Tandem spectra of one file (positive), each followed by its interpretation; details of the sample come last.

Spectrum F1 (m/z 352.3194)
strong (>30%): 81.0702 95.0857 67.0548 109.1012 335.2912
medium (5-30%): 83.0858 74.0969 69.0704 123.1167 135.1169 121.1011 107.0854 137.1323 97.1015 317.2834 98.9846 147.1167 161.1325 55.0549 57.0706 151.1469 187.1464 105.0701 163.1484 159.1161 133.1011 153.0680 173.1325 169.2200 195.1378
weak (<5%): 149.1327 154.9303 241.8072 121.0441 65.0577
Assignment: The ion is C22H42NO2+. Class: Fatty Acyls. Confidence 1.00. Retention time: 10.9 min.
Peak assignments: 317.2834 C22H37O+ (loss of H2O + NH3); 195.1378 C12H19O2+; 173.1325 C13H17+; 163.1484 C12H19+; 161.1325 C12H17+; 159.1161 C12H15+; 151.1469 C11H19+; 149.1327 C11H17+; 147.1167 C11H15+; 137.1323 C10H17+; 135.1169 C10H15+; 133.1011 C10H13+; 123.1167 C9H15+; 121.1011 C9H13+; 109.1012 C8H13+; 107.0854 C8H11+; 105.0701 C8H9+; 97.1015 C7H13+; 95.0857 C7H11+; 83.0858 C6H11+; 81.0702 C6H9+; 69.0704 C5H9+; 67.0548 C5H7+; 57.0706 C4H9+; 55.0549 C4H7+

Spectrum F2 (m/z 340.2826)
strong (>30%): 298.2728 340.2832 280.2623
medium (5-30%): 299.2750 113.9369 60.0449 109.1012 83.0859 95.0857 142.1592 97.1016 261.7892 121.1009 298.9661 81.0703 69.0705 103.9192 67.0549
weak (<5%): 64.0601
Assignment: The ion is C20H38NO3+. Confidence 1.00. Retention time: 10.8 min.
Peak assignments: 340.2832 C20H38NO3+ (precursor); 298.2728 C18H36NO2+ (loss of C2H2O); 280.2623 C18H34NO+ (loss of C2H4O2); 142.1592 C9H20N+; 121.1009 C9H13+; 109.1012 C8H13+; 97.1016 C7H13+; 95.0857 C7H11+; 83.0859 C6H11+; 81.0703 C6H9+; 69.0705 C5H9+; 67.0549 C5H7+; 60.0449 C2H6NO+

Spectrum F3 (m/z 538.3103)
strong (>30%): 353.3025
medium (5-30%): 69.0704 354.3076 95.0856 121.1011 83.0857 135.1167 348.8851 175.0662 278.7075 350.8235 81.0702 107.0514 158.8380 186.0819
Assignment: The ion is C25H49NO9P+. Class: Glycerophospholipids. Confidence 0.97. Retention time: 10.0 min.
Peak assignments: 353.3025 C22H41O3+; 135.1167 C10H15+; 121.1011 C9H13+; 95.0856 C7H11+; 83.0857 C6H11+; 81.0702 C6H9+; 69.0704 C5H9+

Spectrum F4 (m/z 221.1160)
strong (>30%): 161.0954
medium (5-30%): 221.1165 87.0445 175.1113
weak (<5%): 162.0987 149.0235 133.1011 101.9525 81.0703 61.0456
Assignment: The ion is C13H17O3+. Confidence 1.00. Retention time: 9.8 min.
Peak assignments: 221.1165 C13H17O3+ (precursor); 175.1113 C12H15O+ (loss of CH2O2); 161.0954 C11H13O+ (loss of C2H4O2); 87.0445 C4H7O2+

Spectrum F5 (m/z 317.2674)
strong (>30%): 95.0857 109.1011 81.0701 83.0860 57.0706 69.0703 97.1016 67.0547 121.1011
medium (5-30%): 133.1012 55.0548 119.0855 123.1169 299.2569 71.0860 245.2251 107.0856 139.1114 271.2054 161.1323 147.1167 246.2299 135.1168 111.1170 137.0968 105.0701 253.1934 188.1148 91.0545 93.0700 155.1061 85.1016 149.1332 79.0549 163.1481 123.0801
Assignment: The ion is C18H37O4+. This ion alone may not settle the call. Confidence 0.98. Retention time: 10.8 min.
Peak assignments: 299.2569 C18H35O3+ (loss of H2O); 245.2251 C18H29+ (loss of H8O4); 163.1481 C12H19+; 161.1323 C12H17+; 155.1061 C9H15O2+; 147.1167 C11H15+; 139.1114 C9H15O+; 137.0968 C9H13O+; 135.1168 C10H15+; 133.1012 C10H13+; 123.1169 C9H15+; 123.0801 C8H11O+; 121.1011 C9H13+; 119.0855 C9H11+; 111.1170 C8H15+; 109.1011 C8H13+; 107.0856 C8H11+; 105.0701 C8H9+; 97.1016 C7H13+; 95.0857 C7H11+; 93.0700 C7H9+; 91.0545 C7H7+; 85.1016 C6H13+; 83.0860 C6H11+; 81.0701 C6H9+; 79.0549 C6H7+; 71.0860 C5H11+; 69.0703 C5H9+; 67.0547 C5H7+; 57.0706 C4H9+; 55.0548 C4H7+

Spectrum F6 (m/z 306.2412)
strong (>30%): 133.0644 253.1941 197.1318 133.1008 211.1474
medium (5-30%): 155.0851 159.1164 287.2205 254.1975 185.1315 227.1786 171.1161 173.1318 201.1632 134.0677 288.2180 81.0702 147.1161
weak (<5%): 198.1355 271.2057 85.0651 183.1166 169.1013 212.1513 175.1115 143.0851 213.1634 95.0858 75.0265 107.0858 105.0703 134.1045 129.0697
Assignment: Ion C19H32NO2+, likely [M+NH4]+ of C19H28O2; structure open. Confidence 0.97. Retention time: 9.7 min.
Peak assignments: 271.2057 C19H27O+ (loss of H2O + NH3); 253.1941 C19H25+ (loss of 2 H2O + NH3); 227.1786 C17H23+ (loss of C2H9NO2); 211.1474 C16H19+ (loss of C3H13NO2); 201.1632 C15H21+; 173.1318 C13H17+; 159.1164 C12H15+; 155.0851 C12H11+; 147.1161 C11H15+; 133.1008 C10H13+; 133.0644 C9H9O+; 85.0651 C5H9O+; 81.0702 C6H9+

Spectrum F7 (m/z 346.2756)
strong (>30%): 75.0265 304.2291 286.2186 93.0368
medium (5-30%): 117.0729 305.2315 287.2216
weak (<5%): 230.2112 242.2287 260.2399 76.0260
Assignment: Level 4: C19H39NO2S | [M+H]+. Retention time: 13.1 min.
Peak assignments: 304.2291 C16H34NO2S+ (loss of C3H6); 286.2186 C16H32NOS+ (loss of C3H8O); 230.2112 C13H28NO2+; 117.0729 C6H13S+; 93.0368 C3H9OS+; 75.0265 C3H7S+

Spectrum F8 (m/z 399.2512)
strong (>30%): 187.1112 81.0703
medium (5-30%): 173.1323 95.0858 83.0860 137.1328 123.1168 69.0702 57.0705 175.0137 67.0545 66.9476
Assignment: The ion is C25H35O4+. Confidence 0.91. Retention time: 10.5 min.
Peak assignments: 187.1112 C13H15O+; 173.1323 C13H17+; 137.1328 C10H17+; 123.1168 C9H15+; 95.0858 C7H11+; 83.0860 C6H11+; 81.0703 C6H9+; 69.0702 C5H9+; 67.0545 C5H7+; 57.0705 C4H9+

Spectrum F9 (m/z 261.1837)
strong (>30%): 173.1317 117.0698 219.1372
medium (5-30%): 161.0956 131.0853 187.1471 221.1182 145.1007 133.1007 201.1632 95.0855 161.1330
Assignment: The ion is C17H25O2+. Confidence 0.99. Retention time: 9.8 min.
Peak assignments: 219.1372 C14H19O2+ (loss of C3H6); 201.1632 C15H21+ (loss of C2H4O2); 187.1471 C14H19+ (loss of C3H6O2); 173.1317 C13H17+ (loss of C4H8O2); 161.1330 C12H17+; 161.0956 C11H13O+; 145.1007 C11H13+; 133.1007 C10H13+; 131.0853 C10H11+; 117.0698 C9H9+; 95.0855 C7H11+

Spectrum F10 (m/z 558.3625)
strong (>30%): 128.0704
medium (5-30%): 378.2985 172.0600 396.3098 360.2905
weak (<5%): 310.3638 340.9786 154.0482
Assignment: Ion C29H52NO9+, likely [M+H]+ of C29H51NO9; structure open. Class: Fatty Acyls. Confidence 0.99. Retention time: 9.4 min.
Candidates for C29H51NO9 [M+H]+, with the chance of each: 30% Epicoccamide, CC(CCCCCCCCCCCCCCOC1OC(CO)C(O)C(O)C1O)C(O)=C1C(=O)C(C)N(C)C1=O; 70% none of these
Peak assignments: 396.3098 C23H42NO4+; 378.2985 C23H40NO3+; 360.2905 C23H38NO2+; 172.0600 C7H10NO4+; 128.0704 C6H10NO2+

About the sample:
The study covers: Bacteria, Fungi
Acquired on: Q Exactive Plus
Material: building material coupon swab
Setting: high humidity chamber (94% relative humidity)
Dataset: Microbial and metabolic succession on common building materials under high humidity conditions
Keywords: metabolomics, built environment
